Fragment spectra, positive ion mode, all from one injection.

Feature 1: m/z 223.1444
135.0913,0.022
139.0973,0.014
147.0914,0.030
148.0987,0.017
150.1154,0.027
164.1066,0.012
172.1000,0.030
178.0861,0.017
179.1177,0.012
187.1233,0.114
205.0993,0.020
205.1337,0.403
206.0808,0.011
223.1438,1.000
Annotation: The ion is C12H19N2O2+. Estimated probability 0.96. Eluted at 2.4 min.
Peak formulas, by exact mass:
135.0913 C8H11N2+ (loss of C4H8O2)
147.0914 C9H11N2+ (loss of C3H8O2)
178.0861 C10H12NO2+ (loss of C2H7N)
187.1233 C12H15N2+ (loss of 2 H2O)
205.1337 C12H17N2O+ (loss of H2O)
223.1438 C12H19N2O2+ precursor

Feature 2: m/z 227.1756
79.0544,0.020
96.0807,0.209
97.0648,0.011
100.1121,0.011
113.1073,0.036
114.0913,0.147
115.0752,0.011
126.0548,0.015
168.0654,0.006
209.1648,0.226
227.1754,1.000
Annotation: The ion is C12H23N2O2+. Estimated probability 0.99. Eluted at 2.4 min.
Peak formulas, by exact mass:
79.0544 C6H7+
96.0807 C6H10N+
97.0648 C6H9O+
100.1121 C6H14N+
113.1073 C6H13N2+
114.0913 C6H12NO+
115.0752 C6H11O2+
126.0548 C6H8NO2+
209.1648 C12H21N2O+ (loss of H2O)
227.1754 C12H23N2O2+ precursor

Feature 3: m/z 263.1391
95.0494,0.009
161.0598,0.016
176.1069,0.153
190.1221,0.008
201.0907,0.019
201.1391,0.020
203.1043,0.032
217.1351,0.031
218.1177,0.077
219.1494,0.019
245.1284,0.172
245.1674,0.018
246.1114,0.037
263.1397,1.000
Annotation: The ion is C14H19N2O3+. Estimated probability 0.99. Eluted at 2.4 min.
Peak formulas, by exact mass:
95.0494 C6H7O+
161.0598 C10H9O2+
176.1069 C11H14NO+ (loss of C3H5NO2)
190.1221 C12H16NO+ (loss of C2H3NO2)
201.0907 C13H13O2+ (loss of CH6N2O)
201.1391 C13H17N2+ (loss of CH2O3)
218.1177 C13H16NO2+ (loss of CH3NO)
219.1494 C13H19N2O+ (loss of CO2)
245.1284 C14H17N2O2+ (loss of H2O)
263.1397 C14H19N2O3+ precursor

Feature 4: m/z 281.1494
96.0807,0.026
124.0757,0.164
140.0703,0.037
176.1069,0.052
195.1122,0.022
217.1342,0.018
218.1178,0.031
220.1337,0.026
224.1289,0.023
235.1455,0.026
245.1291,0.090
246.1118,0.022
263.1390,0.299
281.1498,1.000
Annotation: The ion is C14H21N2O4+. Estimated probability 0.96. Eluted at 2.4 min.
Peak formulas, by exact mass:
96.0807 C6H10N+
124.0757 C7H10NO+
140.0703 C7H10NO2+
176.1069 C11H14NO+
195.1122 C10H15N2O2+ (loss of C4H6O2)
217.1342 C13H17N2O+ (loss of CH2O2 + H2O)
218.1178 C13H16NO2+ (loss of CH5NO2)
220.1337 C13H18NO2+ (loss of CH3NO2)
224.1289 C12H18NO3+ (loss of C2H3NO)
245.1291 C14H17N2O2+ (loss of 2 H2O)
246.1118 C14H16NO3+ (loss of H2O + NH3)
263.1390 C14H19N2O3+ (loss of H2O)
281.1498 C14H21N2O4+ precursor

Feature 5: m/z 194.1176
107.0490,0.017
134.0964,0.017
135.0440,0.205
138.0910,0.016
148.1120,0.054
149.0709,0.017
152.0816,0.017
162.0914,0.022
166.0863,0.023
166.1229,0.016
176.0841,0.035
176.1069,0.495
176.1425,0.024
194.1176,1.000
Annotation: Ion C11H16NO2+, likely [M+H]+ of C11H15NO2; structure open. Estimated probability 0.91. Eluted at 2.5 min.
Peak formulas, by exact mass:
135.0440 C8H7O2+ (loss of C3H9N)
148.1120 C10H14N+ (loss of CH2O2)
162.0914 C10H12NO+ (loss of CH4O)
166.0863 C9H12NO2+ (loss of C2H4)
176.1069 C11H14NO+ (loss of H2O)
194.1176 C11H16NO2+ precursor

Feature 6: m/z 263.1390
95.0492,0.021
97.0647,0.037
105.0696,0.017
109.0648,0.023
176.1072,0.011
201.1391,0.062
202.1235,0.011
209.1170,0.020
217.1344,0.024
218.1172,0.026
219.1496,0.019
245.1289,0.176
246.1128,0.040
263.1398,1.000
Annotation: The ion is C14H19N2O3+. Estimated probability 0.94. Eluted at 2.5 min.
Peak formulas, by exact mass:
95.0492 C6H7O+
97.0647 C6H9O+
105.0696 C8H9+
109.0648 C7H9O+
176.1072 C11H14NO+ (loss of C3H5NO2)
201.1391 C13H17N2+ (loss of CH2O3)
202.1235 C13H16NO+ (loss of CH3NO2)
209.1170 C12H17O3+ (loss of C2H2N2)
217.1344 C13H17N2O+ (loss of CH2O2)
218.1172 C13H16NO2+ (loss of CH3NO)
219.1496 C13H19N2O+ (loss of CO2)
245.1289 C14H17N2O2+ (loss of H2O)
246.1128 C14H16NO3+ (loss of NH3)
263.1398 C14H19N2O3+ precursor

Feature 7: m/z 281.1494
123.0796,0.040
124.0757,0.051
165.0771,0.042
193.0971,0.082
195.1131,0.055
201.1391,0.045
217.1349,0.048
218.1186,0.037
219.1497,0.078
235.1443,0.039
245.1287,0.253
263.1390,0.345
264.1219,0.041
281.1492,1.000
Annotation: The ion is C14H21N2O4+. Estimated probability 1.00. Eluted at 2.5 min.
Peak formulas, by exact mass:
123.0796 C8H11O+
124.0757 C7H10NO+
193.0971 C10H13N2O2+ (loss of C4H8O2)
195.1131 C10H15N2O2+ (loss of C4H6O2)
201.1391 C13H17N2+ (loss of CH4O4)
219.1497 C13H19N2O+ (loss of CH2O3)
235.1443 C13H19N2O2+ (loss of CH2O2)
245.1287 C14H17N2O2+ (loss of 2 H2O)
263.1390 C14H19N2O3+ (loss of H2O)
264.1219 C14H18NO4+ (loss of NH3)
281.1492 C14H21N2O4+ precursor

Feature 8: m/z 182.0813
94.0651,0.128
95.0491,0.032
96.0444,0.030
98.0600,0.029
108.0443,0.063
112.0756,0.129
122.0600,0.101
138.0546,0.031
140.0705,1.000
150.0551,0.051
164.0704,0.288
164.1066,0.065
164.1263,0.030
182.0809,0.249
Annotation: The ion is C9H12NO3+. Estimated probability 1.00. Eluted at 2.5 min.
Peak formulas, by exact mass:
94.0651 C6H8N+ (loss of C3H4O3)
108.0443 C6H6NO+ (loss of C3H6O2)
112.0756 C6H10NO+ (loss of C3H2O2)
122.0600 C7H8NO+ (loss of C2H4O2)
140.0705 C7H10NO2+ (loss of C2H2O)
150.0551 C8H8NO2+ (loss of CH4O)
164.0704 C9H10NO2+ (loss of H2O)
182.0809 C9H12NO3+ precursor

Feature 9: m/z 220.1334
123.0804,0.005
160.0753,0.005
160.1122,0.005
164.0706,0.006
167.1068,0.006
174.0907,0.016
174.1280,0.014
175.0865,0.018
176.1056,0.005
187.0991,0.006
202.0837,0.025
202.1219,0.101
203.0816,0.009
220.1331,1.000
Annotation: Ion C13H18NO2+, likely [M+H]+ of C13H17NO2; structure open. Estimated probability 0.74. Eluted at 2.6 min.
Peak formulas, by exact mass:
123.0804 C8H11O+ (loss of C5H7NO)
160.0753 C10H10NO+ (loss of C3H8O)
160.1122 C11H14N+ (loss of C2H4O2)
164.0706 C9H10NO2+ (loss of C4H8)
167.1068 C10H15O2+ (loss of C3H3N)
174.0907 C11H12NO+ (loss of C2H6O)
174.1280 C12H16N+ (loss of CH2O2)
202.1219 C13H16NO+ (loss of H2O)
220.1331 C13H18NO2+ precursor

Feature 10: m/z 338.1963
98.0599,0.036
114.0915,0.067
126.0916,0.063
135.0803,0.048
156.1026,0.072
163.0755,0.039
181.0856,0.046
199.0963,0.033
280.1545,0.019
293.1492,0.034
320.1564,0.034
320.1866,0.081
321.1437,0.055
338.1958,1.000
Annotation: The ion is C18H28NO5+. Estimated probability 0.97. Eluted at 2.6 min.
Peak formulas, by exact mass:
98.0599 C5H8NO+
114.0915 C6H12NO+
126.0916 C7H12NO+
135.0803 C9H11O+
156.1026 C8H14NO2+
163.0755 C10H11O2+
181.0856 C10H13O3+
199.0963 C10H15O4+
280.1545 C15H22NO4+ (loss of C3H6O)
320.1866 C18H26NO4+ (loss of H2O)
338.1958 C18H28NO5+ precursor

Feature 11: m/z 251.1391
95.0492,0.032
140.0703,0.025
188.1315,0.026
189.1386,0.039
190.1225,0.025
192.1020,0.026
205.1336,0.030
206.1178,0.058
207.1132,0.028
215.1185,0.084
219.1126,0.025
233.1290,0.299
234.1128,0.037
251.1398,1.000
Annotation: Ion C13H19N2O3+, likely [M+H]+ of C13H18N2O3; structure open. Estimated probability 0.83. Eluted at 2.6 min.
Candidates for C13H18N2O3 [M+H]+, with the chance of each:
Cladosin C (major tautomer), CC(C)=C1NC(=O)C(C(=N)C=CCC(C)O)=C1O, p=0.42
CC1=CC2(C)OC3C(C(=O)N(C)C3O)C2N=C1C, p=0.04
Jenamidine A, CC(=CC(C)O)C1=CC(=O)N2CCC(=O)CC2N1, p=0.03
something else, p=0.51
Peak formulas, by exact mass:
95.0492 C6H7O+
140.0703 C7H10NO2+
189.1386 C12H17N2+ (loss of CH2O3)
190.1225 C12H16NO+ (loss of CH3NO2)
192.1020 C11H14NO2+ (loss of C2H5NO)
205.1336 C12H17N2O+ (loss of CH2O2)
206.1178 C12H16NO2+ (loss of CH3NO)
207.1132 C11H15N2O2+ (loss of C2H4O)
215.1185 C13H15N2O+ (loss of 2 H2O)
219.1126 C12H15N2O2+ (loss of CH4O)
233.1290 C13H17N2O2+ (loss of H2O)
234.1128 C13H16NO3+ (loss of NH3)
251.1398 C13H19N2O3+ precursor

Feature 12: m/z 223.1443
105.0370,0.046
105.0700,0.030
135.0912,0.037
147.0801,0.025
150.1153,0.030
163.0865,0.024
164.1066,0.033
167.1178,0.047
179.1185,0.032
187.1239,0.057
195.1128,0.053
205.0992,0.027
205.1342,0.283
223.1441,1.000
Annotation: The ion is C12H19N2O2+. Estimated probability 0.99. Eluted at 2.6 min.
Peak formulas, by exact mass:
105.0700 C8H9+
135.0912 C8H11N2+ (loss of C4H8O2)
147.0801 C10H11O+ (loss of C2H8N2O)
150.1153 C9H14N2+•
163.0865 C9H11N2O+ (loss of C3H8O)
164.1066 C10H14NO+ (loss of C2H5NO)
167.1178 C9H15N2O+ (loss of C3H4O)
179.1185 C10H15N2O+ (loss of C2H4O)
187.1239 C12H15N2+ (loss of 2 H2O)
195.1128 C10H15N2O2+ (loss of C2H4)
205.1342 C12H17N2O+ (loss of H2O)
223.1441 C12H19N2O2+ precursor

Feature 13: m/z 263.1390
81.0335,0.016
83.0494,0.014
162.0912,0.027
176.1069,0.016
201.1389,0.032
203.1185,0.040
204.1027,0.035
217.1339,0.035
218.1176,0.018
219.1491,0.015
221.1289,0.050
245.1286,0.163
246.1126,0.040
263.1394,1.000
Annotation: The ion is C14H19N2O3+. Estimated probability 0.99. Eluted at 2.6 min.
Peak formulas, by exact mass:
81.0335 C5H5O+
83.0494 C5H7O+
162.0912 C10H12NO+
176.1069 C11H14NO+ (loss of C3H5NO2)
201.1389 C13H17N2+ (loss of CH2O3)
203.1185 C12H15N2O+ (loss of C2H4O2)
204.1027 C12H14NO2+ (loss of C2H5NO)
217.1339 C13H17N2O+ (loss of CH2O2)
218.1176 C13H16NO2+ (loss of CH3NO)
219.1491 C13H19N2O+ (loss of CO2)
221.1289 C12H17N2O2+ (loss of C2H2O)
245.1286 C14H17N2O2+ (loss of H2O)
246.1126 C14H16NO3+ (loss of NH3)
263.1394 C14H19N2O3+ precursor

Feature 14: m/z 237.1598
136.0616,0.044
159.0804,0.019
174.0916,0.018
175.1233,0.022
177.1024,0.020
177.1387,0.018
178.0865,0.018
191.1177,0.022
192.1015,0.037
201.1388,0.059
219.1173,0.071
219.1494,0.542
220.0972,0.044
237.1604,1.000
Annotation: The ion is C13H21N2O2+. Estimated probability 0.99. Eluted at 2.7 min.
Peak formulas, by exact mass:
175.1233 C11H15N2+ (loss of C2H6O2)
191.1177 C11H15N2O+ (loss of C2H6O)
192.1015 C11H14NO2+ (loss of C2H7N)
201.1388 C13H17N2+ (loss of 2 H2O)
219.1494 C13H19N2O+ (loss of H2O)
237.1604 C13H21N2O2+ precursor

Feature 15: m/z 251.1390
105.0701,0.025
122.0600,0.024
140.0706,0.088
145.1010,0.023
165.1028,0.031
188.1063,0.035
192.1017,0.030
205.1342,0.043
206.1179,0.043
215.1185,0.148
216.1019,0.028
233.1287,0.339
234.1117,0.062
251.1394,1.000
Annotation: The ion is C13H19N2O3+. Estimated probability 1.00. Eluted at 2.7 min.
Peak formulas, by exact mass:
105.0701 C8H9+
122.0600 C7H8NO+
140.0706 C7H10NO2+
165.1028 C9H13N2O+ (loss of C4H6O2)
188.1063 C12H14NO+ (loss of CH5NO2)
192.1017 C11H14NO2+ (loss of C2H5NO)
205.1342 C12H17N2O+ (loss of CH2O2)
206.1179 C12H16NO2+ (loss of CH3NO)
215.1185 C13H15N2O+ (loss of 2 H2O)
216.1019 C13H14NO2+ (loss of H2O + NH3)
233.1287 C13H17N2O2+ (loss of H2O)
234.1117 C13H16NO3+ (loss of NH3)
251.1394 C13H19N2O3+ precursor

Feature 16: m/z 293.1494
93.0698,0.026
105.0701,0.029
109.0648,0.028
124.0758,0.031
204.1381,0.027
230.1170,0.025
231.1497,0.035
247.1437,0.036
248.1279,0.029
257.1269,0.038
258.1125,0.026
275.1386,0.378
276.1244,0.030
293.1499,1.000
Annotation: The ion is C15H21N2O4+. Estimated probability 1.00. Eluted at 2.7 min.
Peak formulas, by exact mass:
93.0698 C7H9+
105.0701 C8H9+
109.0648 C7H9O+
124.0758 C7H10NO+
204.1381 C13H18NO+ (loss of C2H3NO3)
230.1170 C14H16NO2+ (loss of CH5NO2)
231.1497 C14H19N2O+ (loss of CH2O3)
247.1437 C14H19N2O2+ (loss of CH2O2)
248.1279 C14H18NO3+ (loss of CH3NO)
258.1125 C15H16NO3+ (loss of H2O + NH3)
275.1386 C15H19N2O3+ (loss of H2O)
293.1499 C15H21N2O4+ precursor

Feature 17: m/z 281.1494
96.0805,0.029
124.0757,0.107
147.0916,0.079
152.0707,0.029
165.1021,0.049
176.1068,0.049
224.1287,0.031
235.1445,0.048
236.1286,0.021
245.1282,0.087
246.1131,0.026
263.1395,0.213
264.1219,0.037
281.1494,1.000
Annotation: The ion is C14H21N2O4+. Estimated probability 0.96. Eluted at 2.7 min.
Peak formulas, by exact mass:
96.0805 C6H10N+
124.0757 C7H10NO+
147.0916 C9H11N2+
152.0707 C8H10NO2+
165.1021 C9H13N2O+
176.1068 C11H14NO+
224.1287 C12H18NO3+ (loss of C2H3NO)
235.1445 C13H19N2O2+ (loss of CH2O2)
236.1286 C13H18NO3+ (loss of CH3NO)
245.1282 C14H17N2O2+ (loss of 2 H2O)
246.1131 C14H16NO3+ (loss of H2O + NH3)
263.1395 C14H19N2O3+ (loss of H2O)
264.1219 C14H18NO4+ (loss of NH3)
281.1494 C14H21N2O4+ precursor

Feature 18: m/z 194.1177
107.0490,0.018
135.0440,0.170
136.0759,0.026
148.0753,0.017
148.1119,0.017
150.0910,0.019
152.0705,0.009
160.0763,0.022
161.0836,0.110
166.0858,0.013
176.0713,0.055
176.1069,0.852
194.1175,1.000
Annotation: Ion C11H16NO2+, likely [M+H]+ of C11H15NO2; structure open. Estimated probability 0.94. Eluted at 2.8 min.
Peak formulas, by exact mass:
135.0440 C8H7O2+ (loss of C3H9N)
161.0836 C10H11NO+•
176.1069 C11H14NO+ (loss of H2O)
194.1175 C11H16NO2+ precursor

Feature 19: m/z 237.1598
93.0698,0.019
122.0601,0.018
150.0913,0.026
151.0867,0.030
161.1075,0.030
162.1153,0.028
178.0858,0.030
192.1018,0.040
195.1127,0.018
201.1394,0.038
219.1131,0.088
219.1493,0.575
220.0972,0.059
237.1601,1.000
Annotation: The ion is C13H21N2O2+. Estimated probability 0.99. Eluted at 2.8 min.
Peak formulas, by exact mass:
150.0913 C9H12NO+ (loss of C4H9NO)
151.0867 C8H11N2O+ (loss of C5H10O)
161.1075 C10H13N2+ (loss of C3H8O2)
178.0858 C10H12NO2+ (loss of C3H9N)
192.1018 C11H14NO2+ (loss of C2H7N)
201.1394 C13H17N2+ (loss of 2 H2O)
219.1493 C13H19N2O+ (loss of H2O)
237.1601 C13H21N2O2+ precursor

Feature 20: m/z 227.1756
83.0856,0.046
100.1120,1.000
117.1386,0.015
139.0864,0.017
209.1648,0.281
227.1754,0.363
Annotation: The ion is C12H23N2O2+. Estimated probability 1.00. Eluted at 2.8 min.
Peak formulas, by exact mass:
83.0856 C6H11+
100.1120 C6H14N+
209.1648 C12H21N2O+ (loss of H2O)
227.1754 C12H23N2O2+ precursor

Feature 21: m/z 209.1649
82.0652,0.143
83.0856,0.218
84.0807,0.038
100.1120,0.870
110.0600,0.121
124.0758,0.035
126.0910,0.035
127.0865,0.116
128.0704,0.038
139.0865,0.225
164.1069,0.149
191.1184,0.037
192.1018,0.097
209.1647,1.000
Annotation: The ion is C12H21N2O+. Estimated probability 0.96. Eluted at 2.8 min.
Peak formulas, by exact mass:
82.0652 C5H8N+
83.0856 C6H11+
84.0807 C5H10N+
100.1120 C6H14N+
110.0600 C6H8NO+ (loss of C6H13N)
124.0758 C7H10NO+ (loss of C5H11N)
126.0910 C7H12NO+ (loss of C5H9N)
127.0865 C6H11N2O+ (loss of C6H10)
139.0865 C7H11N2O+ (loss of C5H10)
164.1069 C10H14NO+ (loss of C2H7N)
209.1647 C12H21N2O+ precursor

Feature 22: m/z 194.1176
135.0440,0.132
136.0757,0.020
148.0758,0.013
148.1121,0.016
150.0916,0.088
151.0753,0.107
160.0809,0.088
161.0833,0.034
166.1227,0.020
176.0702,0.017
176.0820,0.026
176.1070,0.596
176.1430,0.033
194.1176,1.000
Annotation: Ion C11H16NO2+, likely [M+H]+ of C11H15NO2; structure open. Estimated probability 0.83. Eluted at 2.9 min.
Peak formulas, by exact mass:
135.0440 C8H7O2+ (loss of C3H9N)
150.0916 C9H12NO+ (loss of C2H4O)
151.0753 C9H11O2+ (loss of C2H5N)
176.1070 C11H14NO+ (loss of H2O)
194.1176 C11H16NO2+ precursor

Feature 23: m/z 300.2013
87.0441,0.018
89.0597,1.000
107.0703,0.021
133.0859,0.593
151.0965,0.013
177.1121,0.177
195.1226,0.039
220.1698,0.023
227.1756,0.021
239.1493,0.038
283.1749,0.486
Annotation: Best structure, with high confidence: Hexaethylene glycol, OCCOCCOCCOCCOCCOCCO (C12H26O7, [M+NH4]+). Likely class: Organooxygen compounds. Estimated probability 0.95. Eluted at 2.9 min.
Candidates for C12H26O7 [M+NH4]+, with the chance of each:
Hexaethylene glycol, OCCOCCOCCOCCOCCOCCO, p=0.95
something else, p=0.05
Peak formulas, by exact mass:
89.0597 C4H9O2+ from *CCOCCO
283.1749 C12H27O7+ (loss of NH3)

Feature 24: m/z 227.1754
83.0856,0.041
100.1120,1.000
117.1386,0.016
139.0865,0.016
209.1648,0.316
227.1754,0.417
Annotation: The ion is C12H23N2O2+. Estimated probability 1.00. Eluted at 2.9 min.
Peak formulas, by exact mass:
83.0856 C6H11+
100.1120 C6H14N+
209.1648 C12H21N2O+ (loss of H2O)
227.1754 C12H23N2O2+ precursor

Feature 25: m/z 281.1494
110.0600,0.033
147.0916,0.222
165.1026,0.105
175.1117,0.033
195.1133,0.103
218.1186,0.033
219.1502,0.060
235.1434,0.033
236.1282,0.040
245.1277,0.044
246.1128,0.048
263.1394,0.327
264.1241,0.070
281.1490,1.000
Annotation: Ion formula probably C14H21N2O4+. Estimated probability 0.88. Eluted at 2.9 min.
Peak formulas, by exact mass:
110.0600 C6H8NO+
147.0916 C9H11N2+
165.1026 C9H13N2O+
175.1117 C12H15O+
195.1133 C10H15N2O2+ (loss of C4H6O2)
235.1434 C13H19N2O2+ (loss of CH2O2)
236.1282 C13H18NO3+ (loss of CH3NO)
245.1277 C14H17N2O2+ (loss of 2 H2O)
246.1128 C14H16NO3+ (loss of H2O + NH3)
263.1394 C14H19N2O3+ (loss of H2O)
264.1241 C14H18NO4+ (loss of NH3)
281.1490 C14H21N2O4+ precursor

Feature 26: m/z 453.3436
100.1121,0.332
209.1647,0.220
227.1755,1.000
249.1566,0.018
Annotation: The ion is C24H45N4O4+. Estimated probability 0.91. Eluted at 3.0 min.
Peak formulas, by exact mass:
100.1121 C6H14N+
209.1647 C12H21N2O+
227.1755 C12H23N2O2+

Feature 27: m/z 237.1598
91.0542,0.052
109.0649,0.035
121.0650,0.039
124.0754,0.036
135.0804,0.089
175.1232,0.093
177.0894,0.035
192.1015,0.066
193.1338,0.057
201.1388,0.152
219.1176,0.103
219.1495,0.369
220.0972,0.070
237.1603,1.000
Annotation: The ion is C13H21N2O2+. Estimated probability 0.99. Eluted at 3.0 min.
Peak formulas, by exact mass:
91.0542 C7H7+
109.0649 C7H9O+
121.0650 C8H9O+
124.0754 C7H10NO+
135.0804 C9H11O+
175.1232 C11H15N2+ (loss of C2H6O2)
192.1015 C11H14NO2+ (loss of C2H7N)
193.1338 C11H17N2O+ (loss of C2H4O)
201.1388 C13H17N2+ (loss of 2 H2O)
219.1495 C13H19N2O+ (loss of H2O)
237.1603 C13H21N2O2+ precursor

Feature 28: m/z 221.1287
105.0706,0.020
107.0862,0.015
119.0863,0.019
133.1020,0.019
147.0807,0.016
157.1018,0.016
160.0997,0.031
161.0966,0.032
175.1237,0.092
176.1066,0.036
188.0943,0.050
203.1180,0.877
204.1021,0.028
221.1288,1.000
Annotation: Ion C12H17N2O2+, likely [M+H]+ of C12H16N2O2; structure open. Estimated probability 0.79. Eluted at 3.0 min.
Peak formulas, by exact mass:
175.1237 C11H15N2+ (loss of CH2O2)
176.1066 C11H14NO+ (loss of CH3NO)
203.1180 C12H15N2O+ (loss of H2O)
221.1288 C12H17N2O2+ precursor

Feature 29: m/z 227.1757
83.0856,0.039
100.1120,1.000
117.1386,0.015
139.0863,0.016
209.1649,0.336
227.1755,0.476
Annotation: The ion is C12H23N2O2+. Estimated probability 1.00. Eluted at 3.0 min.
Peak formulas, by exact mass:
100.1120 C6H14N+
209.1649 C12H21N2O+ (loss of H2O)
227.1755 C12H23N2O2+ precursor

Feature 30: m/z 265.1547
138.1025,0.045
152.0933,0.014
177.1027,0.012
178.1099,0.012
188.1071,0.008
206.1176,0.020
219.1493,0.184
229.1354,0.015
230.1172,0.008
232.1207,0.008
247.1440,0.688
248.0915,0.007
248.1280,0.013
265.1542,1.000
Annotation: Ion C14H21N2O3+, likely [M+H]+ of C14H20N2O3; structure open. Estimated probability 0.94. Eluted at 3.0 min.
Peak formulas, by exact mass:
219.1493 C13H19N2O+ (loss of CH2O2)
247.1440 C14H19N2O2+ (loss of H2O)
265.1542 C14H21N2O3+ precursor

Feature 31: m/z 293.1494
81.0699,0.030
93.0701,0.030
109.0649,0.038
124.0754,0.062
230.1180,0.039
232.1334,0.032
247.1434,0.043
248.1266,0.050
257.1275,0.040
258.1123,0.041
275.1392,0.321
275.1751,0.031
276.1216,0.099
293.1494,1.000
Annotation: The ion is C15H21N2O4+. Estimated probability 1.00. Eluted at 3.0 min.
Candidates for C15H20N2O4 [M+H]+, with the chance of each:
Bripiodionen, CC(C)C1OC(=C2C(=O)C(CC(N)=O)N=C2O)C=CC1C, p=0.08
Epiderstatin, CC1CC(C)C(O)=NC1=CC(=O)CC1CC(=O)N=C(O)C1, p=0.04
something else, p=0.88
Peak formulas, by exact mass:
81.0699 C6H9+
93.0701 C7H9+
109.0649 C7H9O+
124.0754 C7H10NO+
230.1180 C14H16NO2+ (loss of CH5NO2)
232.1334 C14H18NO2+ (loss of CH3NO2)
247.1434 C14H19N2O2+ (loss of CH2O2)
257.1275 C15H17N2O2+ (loss of 2 H2O)
258.1123 C15H16NO3+ (loss of H2O + NH3)
275.1392 C15H19N2O3+ (loss of H2O)
293.1494 C15H21N2O4+ precursor

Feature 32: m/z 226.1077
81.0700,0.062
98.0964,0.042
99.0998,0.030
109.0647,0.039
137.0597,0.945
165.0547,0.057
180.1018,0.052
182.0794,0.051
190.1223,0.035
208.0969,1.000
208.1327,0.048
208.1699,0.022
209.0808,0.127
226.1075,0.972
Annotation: Ion C11H16NO4+, likely [M+H]+ of C11H15NO4; structure open. Estimated probability 0.89. Eluted at 3.1 min.
Peak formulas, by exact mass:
81.0700 C6H9+
98.0964 C6H12N+
137.0597 C8H9O2+ (loss of C3H7NO2)
165.0547 C9H9O3+ (loss of C2H7NO)
180.1018 C10H14NO2+ (loss of CH2O2)
208.0969 C11H14NO3+ (loss of H2O)
209.0808 C11H13O4+ (loss of NH3)
226.1075 C11H16NO4+ precursor

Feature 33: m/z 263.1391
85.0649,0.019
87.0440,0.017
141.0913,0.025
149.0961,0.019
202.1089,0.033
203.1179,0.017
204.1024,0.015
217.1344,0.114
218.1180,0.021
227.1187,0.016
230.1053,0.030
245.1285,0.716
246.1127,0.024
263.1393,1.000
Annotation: The ion is C14H19N2O3+. Estimated probability 1.00. Eluted at 3.1 min.
Peak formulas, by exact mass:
217.1344 C13H17N2O+ (loss of CH2O2)
245.1285 C14H17N2O2+ (loss of H2O)
263.1393 C14H19N2O3+ precursor

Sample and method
Source given for the study: environmental samples
MS platform: Q Exactive
Run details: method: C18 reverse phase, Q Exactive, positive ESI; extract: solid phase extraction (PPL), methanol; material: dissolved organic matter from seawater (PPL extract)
Dataset: Lab ETNP 2017 and 2018
